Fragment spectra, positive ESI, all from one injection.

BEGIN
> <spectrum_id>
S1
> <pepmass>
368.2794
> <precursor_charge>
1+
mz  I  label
85.029  100  C4H5O2+
368.279  60  C21H38NO4+ precursor
60.082  11  C3H10N+
81.071  6  C6H9+
67.055  4  C5H7+
189.163  3
69.071  3
95.086  3
144.102  3
109.102  3
55.055  2
57.034  2
END
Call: Level 3: CAR 14:2 | C21H37NO4 | [M+H]+. Double-bond position and branching are not determined. RT 5.5 min.

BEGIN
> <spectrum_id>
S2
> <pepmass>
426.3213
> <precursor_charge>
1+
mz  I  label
355.263  100  C24H35O2+
373.273  43  C24H37O3+
145.101  10  C11H13+
107.086  8  C8H11+
104.107  8
159.117  8  C12H15+
199.148  8  C15H19+
147.117  8  C11H15+
337.253  7  C24H33O+
105.070  6  C8H9+
119.086  6  C9H11+
213.164  6  C16H21+
95.086  6  C7H11+
133.101  6  C10H13+
319.242  4
239.180  4
81.070  4
171.117  3
227.180  3
93.070  3
157.102  3
161.133  3
109.102  3
131.085  3
183.116  3
83.086  3
247.169  2
245.153  2
101.060  2
426.316  2
135.116  2
241.195  2
125.000  2
END
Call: The ion is C24H44NO5+. Class: Steroids and steroid derivatives. RT 5.6 min.

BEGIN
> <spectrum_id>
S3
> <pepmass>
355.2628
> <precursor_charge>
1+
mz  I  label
355.264  100  C24H35O2+ precursor
85.029  43  C4H5O2+
86.032  20
145.101  15  C11H13+
105.070  15  C8H9+
81.070  13  C6H9+
159.117  13  C12H15+
119.086  13  C9H11+
107.086  12  C8H11+
95.086  11  C7H11+
133.101  11  C10H13+
93.070  10  C7H9+
213.164  10  C16H21+
87.033  9
131.086  8  C10H11+
147.117  8  C11H15+
199.148  8  C15H19+
157.102  7  C12H13+
185.132  7  C14H17+
245.154  7  C16H21O2+
67.055  6  C5H7+
239.179  6
121.101  6  C9H13+
91.055  6  C7H7+
135.117  5  C10H15+
171.117  5  C13H15+
143.085  5  C11H11+
79.055  5  C6H7+
227.179  5
109.102  5  C8H13+
337.253  5  C24H33O+
161.132  5  C12H17+
211.148  4  C16H19+
55.055  4  C4H7+
254.202  4
173.132  4  C13H17+
END
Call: The ion is C24H35O2+. Class: Steroids and steroid derivatives. May be an in-source fragment. RT 5.6 min.

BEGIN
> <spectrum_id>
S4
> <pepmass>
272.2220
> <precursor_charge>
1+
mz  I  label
254.211  100  C15H28NO2+
58.066  22  C3H8N+
95.086  21  C7H11+
254.247  18
69.071  17  C5H9+
104.071  17  C4H10NO2+
57.071  16  C4H9+
71.086  12  C5H11+
67.055  10  C5H7+
109.101  6  C8H13+
83.086  6  C6H11+
230.891  5
100.076  5  C5H10NO+
97.102  5  C7H13+
81.071  5  C6H9+
208.206  5  C14H26N+
86.060  4  C4H8NO+
121.101  4  C9H13+
135.117  4  C10H15+
55.055  4  C4H7+
138.128  4  C9H16N+
207.875  4
236.201  3
107.086  3
149.133  3
216.914  3
72.938  3
68.895  3
93.070  3
152.144  3
END
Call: Likely formula C15H29NO3 ([M+H]+, ion C15H30NO3+). RT 5.6 min.
Ranked candidates for C15H29NO3 [M+H]+: 15-amino-15-oxopentadecanoic acid, NC(=O)CCCCCCCCCCCCCC(=O)O (in silico): 0.11; N-Dodecanoyl-N-methylglycine, CCCCCCCCCCCC(=O)N(C)CC(=O)O: 0.06; not listed: 0.83

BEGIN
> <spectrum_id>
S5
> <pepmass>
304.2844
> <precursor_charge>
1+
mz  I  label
304.284  100  C17H38NO3+ precursor
256.263  31  C16H34NO+
88.076  29  C4H10NO+
113.060  22  C6H9O2+
56.050  9  C3H6N+
74.061  9  C3H8NO+
57.071  6  C4H9+
122.081  6  C4H12NO3+
58.066  6  C3H8N+
118.087  5  C5H12NO2+
208.882  3
226.893  3
71.086  3  C5H11+
60.045  2  C2H6NO+
280.867  2
69.034  2  C4H5O+
286.274  2  C17H36NO2+
180.888  2
86.060  1
85.102  1
231.899  1
70.876  1
END
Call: The ion is C17H38NO3+. Class: Organonitrogen compounds. RT 5.6 min.

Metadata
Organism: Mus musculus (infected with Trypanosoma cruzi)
MS platform: Q Exactive
Study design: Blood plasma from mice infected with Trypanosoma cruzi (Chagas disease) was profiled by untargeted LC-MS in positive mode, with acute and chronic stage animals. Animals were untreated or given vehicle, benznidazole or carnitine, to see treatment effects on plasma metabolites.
Material: blood plasma
Extract: methanol (100%)
Health: acute Chagas disease
Latitude and longitude as deposited: 35.19 N, 97.44 W
Method: polar C18, positive mode, Q Exactive
Treatment: untreated
Dataset: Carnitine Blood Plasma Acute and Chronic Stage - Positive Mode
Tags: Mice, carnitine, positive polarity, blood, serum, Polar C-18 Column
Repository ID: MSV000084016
